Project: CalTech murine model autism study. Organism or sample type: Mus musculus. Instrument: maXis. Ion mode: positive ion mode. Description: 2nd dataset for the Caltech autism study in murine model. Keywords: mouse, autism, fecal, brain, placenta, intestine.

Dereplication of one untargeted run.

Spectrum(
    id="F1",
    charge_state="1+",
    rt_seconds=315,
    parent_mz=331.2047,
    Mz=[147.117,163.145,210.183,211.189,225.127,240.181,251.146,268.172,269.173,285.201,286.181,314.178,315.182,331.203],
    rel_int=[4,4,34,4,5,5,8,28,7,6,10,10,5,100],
    ann=["","","C13H24NO+","","","","C15H23OS+","C15H26NOS+","","","C15H28NO2S+","C16H28NO3S+","","precursor"]
)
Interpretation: Composition C16H31N2O3S+; not identified further. Class: Carboxylic acids and derivatives.

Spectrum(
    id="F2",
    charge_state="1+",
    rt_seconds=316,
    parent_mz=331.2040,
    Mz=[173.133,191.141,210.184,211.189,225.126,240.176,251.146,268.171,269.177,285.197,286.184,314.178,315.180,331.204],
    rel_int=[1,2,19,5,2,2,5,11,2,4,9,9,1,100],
    ann=["C10H21S+","C13H19O+","C13H24NO+","","C8H21N2O3S+","C14H26NS+","C15H23OS+","C15H26NOS+","","C15H29N2OS+","C15H28NO2S+","C16H28NO3S+","","precursor"]
)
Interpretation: Composition C16H31N2O3S+; not identified further.

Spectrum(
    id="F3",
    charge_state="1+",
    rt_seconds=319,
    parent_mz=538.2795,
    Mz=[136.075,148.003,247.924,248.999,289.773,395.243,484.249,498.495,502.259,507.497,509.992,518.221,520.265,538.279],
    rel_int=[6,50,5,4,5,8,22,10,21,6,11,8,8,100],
    ann=["C8H10NO+","C2H7NNaO3S+","","","","C19H39O6S+","","","","","","","C26H43NNaO6S+","precursor"]
)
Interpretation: Composition C26H45NNaO7S+; not identified further. Class: Steroids and steroid derivatives.

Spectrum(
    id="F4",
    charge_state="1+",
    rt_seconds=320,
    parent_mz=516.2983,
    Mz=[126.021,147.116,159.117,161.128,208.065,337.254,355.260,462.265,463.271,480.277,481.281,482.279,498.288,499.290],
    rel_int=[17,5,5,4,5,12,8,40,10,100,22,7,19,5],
    ann=["C2H8NO3S+","","","","","","C24H35O2+","C26H40NO4S+","","C26H42NO5S+","","","C26H44NO6S+",""]
)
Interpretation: Putatively taurohyocholic acid (C26H45NO7S, [M+H]+): CC(CCC(=O)NCCS(=O)(=O)O)C1CCC2C3C(O)C(O)C4CC(O)CCC4(C)C3CCC12C

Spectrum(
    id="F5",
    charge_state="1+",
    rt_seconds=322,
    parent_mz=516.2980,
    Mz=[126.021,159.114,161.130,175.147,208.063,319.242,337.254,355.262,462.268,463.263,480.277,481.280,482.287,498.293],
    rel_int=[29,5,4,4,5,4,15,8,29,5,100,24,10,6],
    ann=["C2H8NO3S+","","","","","","","","","","C26H42NO5S+","","",""]
)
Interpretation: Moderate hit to taurohyocholic acid, CC(CCC(=O)NCCS(=O)(=O)O)C1CCC2C3C(O)C(O)C4CC(O)CCC4(C)C3CCC12C; C26H45NO7S as [M+H]+. The formula is firmer than the structure.

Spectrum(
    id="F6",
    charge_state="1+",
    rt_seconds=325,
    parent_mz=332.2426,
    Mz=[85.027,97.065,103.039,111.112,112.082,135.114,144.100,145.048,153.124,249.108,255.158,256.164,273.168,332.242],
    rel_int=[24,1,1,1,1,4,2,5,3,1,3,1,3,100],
    ann=["C4H5O2+","C6H9O+","C4H7O3+","","","","C7H14NO2+","C6H9O4+","","","C14H23O4+","","C14H25O5+","precursor"]
)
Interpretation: Lipid: CAR 10:0;O (C17H33NO5, [M+H]+).

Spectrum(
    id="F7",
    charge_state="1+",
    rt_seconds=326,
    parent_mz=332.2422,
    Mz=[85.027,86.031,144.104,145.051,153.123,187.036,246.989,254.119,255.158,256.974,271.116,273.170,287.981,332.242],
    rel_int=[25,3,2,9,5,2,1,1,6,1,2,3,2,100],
    ann=["C4H5O2+","","","","","","","","C14H23O4+","","","","","precursor"]
)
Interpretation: Composition C17H34NO5+; not identified further.

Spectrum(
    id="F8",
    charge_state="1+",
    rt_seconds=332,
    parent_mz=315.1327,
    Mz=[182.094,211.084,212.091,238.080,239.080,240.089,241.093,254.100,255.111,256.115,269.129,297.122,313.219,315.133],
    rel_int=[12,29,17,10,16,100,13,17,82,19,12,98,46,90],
    ann=["C13H12N+","C13H11N2O+","C10H14NO4+","","C14H11N2O2+","","","","C15H15N2O2+","","","C17H17N2O3+","","precursor"]
)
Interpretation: Likely formula C17H18N2O4 ([M+H]+, ion C17H19N2O4+).

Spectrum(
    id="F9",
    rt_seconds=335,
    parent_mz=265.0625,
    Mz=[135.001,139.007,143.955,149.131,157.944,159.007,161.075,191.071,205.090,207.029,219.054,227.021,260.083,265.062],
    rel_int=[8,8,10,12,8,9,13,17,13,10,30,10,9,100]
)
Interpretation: No confident match or formula.

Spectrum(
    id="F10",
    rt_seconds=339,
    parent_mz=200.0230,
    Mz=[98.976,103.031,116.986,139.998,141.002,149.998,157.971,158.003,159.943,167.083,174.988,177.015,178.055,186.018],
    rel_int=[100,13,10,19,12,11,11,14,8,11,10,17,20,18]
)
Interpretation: No annotation.

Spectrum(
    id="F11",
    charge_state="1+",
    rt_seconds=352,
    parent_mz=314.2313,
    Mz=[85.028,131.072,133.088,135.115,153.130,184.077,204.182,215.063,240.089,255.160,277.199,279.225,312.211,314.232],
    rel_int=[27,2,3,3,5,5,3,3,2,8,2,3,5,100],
    ann=["C4H5O2+","","","C10H15+","","","","","","","","","","precursor"]
)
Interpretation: Level 3: CAR 10:1 | C17H31NO4 | [M+H]+.

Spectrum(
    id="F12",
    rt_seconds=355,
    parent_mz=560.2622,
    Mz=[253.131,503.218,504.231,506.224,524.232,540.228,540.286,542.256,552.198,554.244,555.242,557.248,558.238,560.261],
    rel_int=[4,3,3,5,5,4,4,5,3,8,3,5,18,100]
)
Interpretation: Not annotated.

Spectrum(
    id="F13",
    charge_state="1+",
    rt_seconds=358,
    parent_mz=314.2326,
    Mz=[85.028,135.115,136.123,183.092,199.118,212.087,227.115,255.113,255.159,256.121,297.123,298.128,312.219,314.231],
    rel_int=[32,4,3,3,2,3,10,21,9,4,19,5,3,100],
    ann=["C4H5O2+","","","","","","","","C14H23O4+","","","","","precursor"]
)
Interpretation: acylcarnitine; CAR 10:1; C17H31NO4; [M+H]+.

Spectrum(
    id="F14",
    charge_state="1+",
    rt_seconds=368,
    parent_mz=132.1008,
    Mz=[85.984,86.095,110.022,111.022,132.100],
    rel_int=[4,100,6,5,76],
    ann=["","C5H12N+","","","precursor"]
)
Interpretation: Likely formula C6H13NO2 ([M+H]+, ion C6H14NO2+).
Possible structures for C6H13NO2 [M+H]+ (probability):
Isoleucine, CCC(C)C(N)C(=O)O: 0.30
Leucine, CC(C)CC(N)C(=O)O: 0.04
none of these: 0.66

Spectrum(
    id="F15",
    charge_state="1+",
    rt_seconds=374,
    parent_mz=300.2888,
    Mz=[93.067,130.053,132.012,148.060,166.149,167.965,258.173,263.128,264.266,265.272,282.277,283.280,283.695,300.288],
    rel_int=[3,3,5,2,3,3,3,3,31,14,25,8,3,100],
    ann=["","","","","","","","","C18H34N+","","C18H36NO+","","","precursor"]
)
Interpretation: Composition C18H38NO2+; not identified further.

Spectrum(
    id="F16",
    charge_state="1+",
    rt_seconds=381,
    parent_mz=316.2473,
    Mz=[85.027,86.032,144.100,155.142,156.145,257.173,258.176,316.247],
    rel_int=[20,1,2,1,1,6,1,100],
    ann=["C4H5O2+","","C7H14NO2+","C10H19O+","","C14H25O4+","","precursor"]
)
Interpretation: Level 3: CAR 10:0 | C17H33NO4 | [M+H]+.

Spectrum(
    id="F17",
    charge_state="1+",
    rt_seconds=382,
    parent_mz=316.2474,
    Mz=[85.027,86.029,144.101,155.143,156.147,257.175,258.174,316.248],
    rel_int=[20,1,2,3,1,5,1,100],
    ann=["C4H5O2+","","C7H14NO2+","C10H19O+","","C14H25O4+","","precursor"]
)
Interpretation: [M+H]+ of CAR 10:0, C17H33NO4 (rule-based lipid annotation).

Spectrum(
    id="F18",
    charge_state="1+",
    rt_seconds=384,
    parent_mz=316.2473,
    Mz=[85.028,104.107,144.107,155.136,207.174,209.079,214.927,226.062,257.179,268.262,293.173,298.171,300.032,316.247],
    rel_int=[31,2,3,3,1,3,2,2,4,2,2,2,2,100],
    ann=["C4H5O2+","C5H14NO+","","","C14H23O+","","","","","","","","","precursor"]
)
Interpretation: Composition C17H34NO4+; not identified further. Class: Fatty Acyls.

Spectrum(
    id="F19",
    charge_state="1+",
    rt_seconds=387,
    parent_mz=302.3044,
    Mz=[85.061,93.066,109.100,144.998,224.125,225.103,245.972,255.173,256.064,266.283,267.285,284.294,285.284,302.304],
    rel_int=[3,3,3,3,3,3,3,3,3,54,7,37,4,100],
    ann=["","","C8H13+","","","","","","","C18H36N+","","C18H38NO+","","precursor"]
)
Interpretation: Likely formula C18H39NO2 ([M+H]+, ion C18H40NO2+).

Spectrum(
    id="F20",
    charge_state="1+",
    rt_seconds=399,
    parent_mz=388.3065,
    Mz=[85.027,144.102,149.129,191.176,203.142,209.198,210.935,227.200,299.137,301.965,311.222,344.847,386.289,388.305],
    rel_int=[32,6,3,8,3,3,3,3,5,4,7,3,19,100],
    ann=["C4H5O2+","","","","C14H19O+","","","C14H27O2+","","","C18H31O4+","","","precursor"]
)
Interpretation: Fragments are those of a acylcarnitine. Mass fits CAR 14:0;O, C21H41NO5, as [M+H]+. The places of the oxygens and of any double bond are not determined.

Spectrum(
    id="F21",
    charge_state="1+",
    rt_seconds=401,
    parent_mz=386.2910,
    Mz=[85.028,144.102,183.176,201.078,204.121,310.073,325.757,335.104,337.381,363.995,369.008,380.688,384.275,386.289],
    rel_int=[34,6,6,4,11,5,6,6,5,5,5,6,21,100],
    ann=["C4H5O2+","C7H14NO2+","","","C9H18NO4+","","","","","","","","","precursor"]
)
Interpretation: Fragments are those of a acylcarnitine. Mass fits CAR 14:1;O, C21H39NO5, as [M+H]+. Only the carbons, unsaturation and extra oxygens of the chain are known.

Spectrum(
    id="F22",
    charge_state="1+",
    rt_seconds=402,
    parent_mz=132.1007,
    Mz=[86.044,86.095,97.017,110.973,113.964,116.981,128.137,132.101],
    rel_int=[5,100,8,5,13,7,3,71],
    ann=["","C5H12N+","","","","","","precursor"]
)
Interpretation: Likely formula C6H13NO2 ([M+H]+, ion C6H14NO2+).
Possible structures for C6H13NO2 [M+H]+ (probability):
Leucine, CC(C)CC(N)C(=O)O: 0.29
Isoleucine, CCC(C)C(N)C(=O)O: 0.06
none of these: 0.65

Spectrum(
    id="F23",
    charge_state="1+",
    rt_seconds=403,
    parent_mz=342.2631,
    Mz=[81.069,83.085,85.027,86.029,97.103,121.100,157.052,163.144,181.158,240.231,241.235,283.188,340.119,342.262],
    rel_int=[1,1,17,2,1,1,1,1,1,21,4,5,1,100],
    ann=["C6H9+","C6H11+","C4H5O2+","","","","","","C12H21O+","C15H30NO+","","C16H27O4+","","precursor"]
)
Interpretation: Lipid: CAR 12:1 (C19H35NO4, [M+H]+). The chain is known only by its carbons and double bonds.

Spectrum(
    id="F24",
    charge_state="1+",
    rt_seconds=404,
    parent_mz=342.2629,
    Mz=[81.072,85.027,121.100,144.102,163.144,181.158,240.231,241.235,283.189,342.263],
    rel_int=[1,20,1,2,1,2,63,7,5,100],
    ann=["","C4H5O2+","","","","","C15H30NO+","","C16H27O4+","precursor"]
)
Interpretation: Composition C19H36NO4+; not identified further. Class: Fatty Acyls.

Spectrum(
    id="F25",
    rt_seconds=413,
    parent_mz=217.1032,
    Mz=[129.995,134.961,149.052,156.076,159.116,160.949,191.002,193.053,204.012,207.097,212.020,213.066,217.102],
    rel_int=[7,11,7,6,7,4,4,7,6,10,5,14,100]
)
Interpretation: No annotation.

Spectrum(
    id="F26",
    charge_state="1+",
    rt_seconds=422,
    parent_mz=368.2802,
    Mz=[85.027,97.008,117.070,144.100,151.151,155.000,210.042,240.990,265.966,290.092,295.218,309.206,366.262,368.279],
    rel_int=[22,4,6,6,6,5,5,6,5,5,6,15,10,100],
    ann=["C4H5O2+","","","C7H14NO2+","","","","","","","","C18H29O4+","","precursor"]
)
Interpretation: Level 3: CAR 14:2 | C21H37NO4 | [M+H]+. The chain is known only by its carbons and double bonds.

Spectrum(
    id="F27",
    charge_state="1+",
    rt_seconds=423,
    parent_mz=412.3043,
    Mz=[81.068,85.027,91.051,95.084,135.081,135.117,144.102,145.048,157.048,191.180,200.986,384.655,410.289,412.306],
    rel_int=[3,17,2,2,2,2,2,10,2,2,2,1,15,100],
    ann=["C6H9+","C4H5O2+","","C7H11+","","C10H15+","C7H14NO2+","C6H9O4+","C7H9O4+","","","","","precursor"]
)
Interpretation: acylcarnitine; CAR 16:2;O; C23H41NO5; [M+H]+.

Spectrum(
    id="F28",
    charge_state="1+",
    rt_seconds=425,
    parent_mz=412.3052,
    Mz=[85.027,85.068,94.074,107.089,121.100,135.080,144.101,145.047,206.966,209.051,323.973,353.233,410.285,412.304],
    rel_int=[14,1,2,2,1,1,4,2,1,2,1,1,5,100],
    ann=["C4H5O2+","","","","C9H13+","C9H11O+","C7H14NO2+","C6H9O4+","","","","","","precursor"]
)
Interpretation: acylcarnitine; CAR 16:2;O; C23H41NO5; [M+H]+.

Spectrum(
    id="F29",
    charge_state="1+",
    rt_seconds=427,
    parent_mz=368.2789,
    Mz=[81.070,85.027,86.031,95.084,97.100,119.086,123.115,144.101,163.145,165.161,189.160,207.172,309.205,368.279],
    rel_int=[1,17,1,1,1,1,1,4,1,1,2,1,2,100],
    ann=["C6H9+","C4H5O2+","","C7H11+","C7H13+","","C9H15+","C7H14NO2+","","","","C14H23O+","C18H29O4+","precursor"]
)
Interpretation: Level 3: CAR 14:2 | C21H37NO4 | [M+H]+. The chain is known only by its carbons and double bonds.

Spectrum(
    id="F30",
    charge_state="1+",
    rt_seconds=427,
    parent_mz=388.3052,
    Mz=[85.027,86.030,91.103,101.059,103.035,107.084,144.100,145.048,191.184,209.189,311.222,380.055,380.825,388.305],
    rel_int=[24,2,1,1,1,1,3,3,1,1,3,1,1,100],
    ann=["C4H5O2+","","","","","C8H11+","C7H14NO2+","C6H9O4+","","C14H25O+","","","","precursor"]
)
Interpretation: Lipid: CAR 14:0;O (C21H41NO5, [M+H]+).

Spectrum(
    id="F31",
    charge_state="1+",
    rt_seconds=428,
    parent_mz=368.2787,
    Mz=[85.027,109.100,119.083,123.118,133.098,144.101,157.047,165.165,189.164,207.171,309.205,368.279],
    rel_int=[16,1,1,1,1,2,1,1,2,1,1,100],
    ann=["C4H5O2+","C8H13+","","","","C7H14NO2+","","","","","C18H29O4+","precursor"]
)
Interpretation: Lipid: CAR 14:2 (C21H37NO4, [M+H]+). The chain is known only by its carbons and double bonds.

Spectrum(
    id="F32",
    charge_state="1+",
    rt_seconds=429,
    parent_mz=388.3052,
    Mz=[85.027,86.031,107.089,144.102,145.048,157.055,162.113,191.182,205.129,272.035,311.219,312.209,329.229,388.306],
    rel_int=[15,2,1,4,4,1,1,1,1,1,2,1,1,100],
    ann=["C4H5O2+","","","C7H14NO2+","C6H9O4+","","","","","","C18H31O4+","","C18H33O5+","precursor"]
)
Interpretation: Level 3: CAR 14:0;O | C21H41NO5 | [M+H]+.

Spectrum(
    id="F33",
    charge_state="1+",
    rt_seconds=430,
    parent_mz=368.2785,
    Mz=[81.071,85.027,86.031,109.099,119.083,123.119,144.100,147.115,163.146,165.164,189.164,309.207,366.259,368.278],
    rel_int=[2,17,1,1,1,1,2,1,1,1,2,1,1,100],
    ann=["","C4H5O2+","","","C9H11+","","C7H14NO2+","C11H15+","","C12H21+","C14H21+","","","precursor"]
)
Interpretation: CAR 14:2, C21H37NO4, [M+H]+; acylcarnitine by its class-specific fragments.
